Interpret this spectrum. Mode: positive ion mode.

{"spectrum_id": 1, "prec_mz": 342.2657, "charge": "1+", "mz": [342.2627,85.0286,240.9883,283.1883,293.1725,325.2096,307.2296,307.1887,98.9756,167.0831,283.2032,279.1969,279.2323,275.1576,247.1665,166.0766,88.1161,119.0819,151.1620,57.0727,307.2939,282.9855], "I": [999,131,119,107,104,90,68,39,33,29,28,28,28,28,26,21,21,18,14,13,10,9], "label": ["C19H36NO4+ (precursor)","C4H5O2+","","","","","","","","","","C17H27O3+ (C2H9NO lost)","C18H31O2+ (CH5NO2 lost)","","","","","","","","",""]}
Annotation: [M+H]+ of CAR 12:1, C19H35NO4 (rule-based lipid annotation). Retention 0.6 min.

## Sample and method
Organism: Homo sapiens
Study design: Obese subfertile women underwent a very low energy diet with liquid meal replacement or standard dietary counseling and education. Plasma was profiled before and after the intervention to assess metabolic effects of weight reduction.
Material: plasma
Title: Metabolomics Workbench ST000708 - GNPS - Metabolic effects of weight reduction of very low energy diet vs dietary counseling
